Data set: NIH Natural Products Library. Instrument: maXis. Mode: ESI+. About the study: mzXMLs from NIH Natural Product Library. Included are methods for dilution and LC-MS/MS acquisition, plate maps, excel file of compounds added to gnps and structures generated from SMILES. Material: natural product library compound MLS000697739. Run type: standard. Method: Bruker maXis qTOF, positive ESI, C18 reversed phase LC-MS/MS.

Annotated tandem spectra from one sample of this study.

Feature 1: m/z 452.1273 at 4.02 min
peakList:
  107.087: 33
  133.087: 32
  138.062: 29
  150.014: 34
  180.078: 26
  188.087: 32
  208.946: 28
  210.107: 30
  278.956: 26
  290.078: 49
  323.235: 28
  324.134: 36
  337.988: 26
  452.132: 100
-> Composition C22H23NNaO8+; not identified further. Another ion of the same compound would help confirm this. (p = 0.95).
Peaks:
107.087 C8H11+
133.087 C6H13O3+
180.078 C11H11NNa+
290.078 C16H13NNaO3+
452.132 C22H23NNaO8+ (precursor)

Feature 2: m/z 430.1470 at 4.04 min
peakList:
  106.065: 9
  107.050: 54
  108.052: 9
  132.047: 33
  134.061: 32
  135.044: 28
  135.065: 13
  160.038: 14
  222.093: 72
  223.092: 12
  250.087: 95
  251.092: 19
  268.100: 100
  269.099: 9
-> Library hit: Acuminaminoside; C22H23NO8; [M+H]+; Nc1oc2ccccc2c1C(=O)Cc1ccccc1OC1OC(CO)C(O)C(O)C1O. A positional isomer or stereoisomer could give the same spectrum. Compound class: Organic oxygen compounds / Organooxygen compounds.
Peaks:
106.065 C7H8N+
107.050 C7H7O+
132.047 C8H6NO+
134.061 C8H8NO+
135.044 C8H7O2+
160.038 C9H6NO2+
222.093 C15H12NO+
250.087 C16H12NO2+
268.100 C16H14NO3+
269.099 C20H13O+

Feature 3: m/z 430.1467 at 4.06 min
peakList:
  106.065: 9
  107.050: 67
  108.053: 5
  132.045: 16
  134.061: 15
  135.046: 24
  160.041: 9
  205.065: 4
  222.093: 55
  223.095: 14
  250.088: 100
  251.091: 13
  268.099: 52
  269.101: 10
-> C22H23NO8, seen as [M+H]+. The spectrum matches Acuminaminoside, Nc1oc2ccccc2c1C(=O)Cc1ccccc1OC1OC(CO)C(O)C(O)C1O (MSI level 2). No standard was run, so an isomer is possible. Belongs to Organooxygen compounds.
Peaks:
106.065 C7H8N+
107.050 C7H7O+
132.045 C8H6NO+
134.061 C8H8NO+
135.046 C8H7O2+
160.041 C9H6NO2+
205.065 C15H9O+
222.093 C15H12NO+
250.088 C16H12NO2+
268.099 C16H14NO3+

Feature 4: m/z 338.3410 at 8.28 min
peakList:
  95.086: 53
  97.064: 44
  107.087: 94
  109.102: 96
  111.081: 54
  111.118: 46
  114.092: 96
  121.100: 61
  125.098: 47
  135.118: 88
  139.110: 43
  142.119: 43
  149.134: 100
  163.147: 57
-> Level 3: C22H43NO | [M+H]+ | FA 22:1 amide or isomer. (fatty acid amide).
Peaks:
95.086 C7H11+
107.087 C8H11+
109.102 C8H13+
111.118 C8H15+
114.092 C6H12NO+
121.100 C9H13+
125.098 C8H13O+
135.118 C10H15+
149.134 C11H17+
163.147 C12H19+

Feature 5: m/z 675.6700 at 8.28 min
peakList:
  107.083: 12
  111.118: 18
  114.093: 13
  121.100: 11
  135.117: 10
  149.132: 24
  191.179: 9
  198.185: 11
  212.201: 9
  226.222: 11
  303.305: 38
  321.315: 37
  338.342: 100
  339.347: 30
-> Composition C44H87N2O2+; not identified further. Class: Fatty Acyls. (p = 0.99).
Peaks:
107.083 C3H11N2O2+
111.118 C8H15+
114.093 C6H12NO+
121.100 C9H13+
135.117 C10H15+
149.132 C11H17+
191.179 C14H23+
198.185 C12H24NO+
212.201 C13H26NO+
321.315 C22H41O+
338.342 C22H44NO+

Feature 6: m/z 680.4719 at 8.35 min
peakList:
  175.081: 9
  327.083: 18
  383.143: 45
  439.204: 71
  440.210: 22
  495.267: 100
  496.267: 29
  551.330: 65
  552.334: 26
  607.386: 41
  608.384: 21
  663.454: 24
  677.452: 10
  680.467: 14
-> Composition C42H67NO4P+; not identified further. Class: Organic phosphoric acids and derivatives. (p = 0.94).
Peaks:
383.143 C22H24O4P+
439.204 C26H32O4P+
495.267 C30H40O4P+
496.267 C29H39NO4P+
551.330 C34H48O4P+
607.386 C38H56O4P+
608.384 C37H55NO4P+
663.454 C42H64O4P+

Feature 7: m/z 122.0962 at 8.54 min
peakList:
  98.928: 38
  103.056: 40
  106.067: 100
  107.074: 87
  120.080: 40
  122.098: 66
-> C8H12N+; most likely C8H11N as [M+H]+. No structure assigned. (p = 0.98).
Chance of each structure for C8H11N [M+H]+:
0.48 N,N-Dimethylaniline, CN(C)c1ccccc1
0.12 3,4-Dimethylaniline, Cc1ccc(N)cc1C
0.10 2,4-Dimethylaniline, Cc1ccc(N)c(C)c1
0.30 none of these
Peaks:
106.067 C7H8N+
122.098 C8H12N+ (precursor)
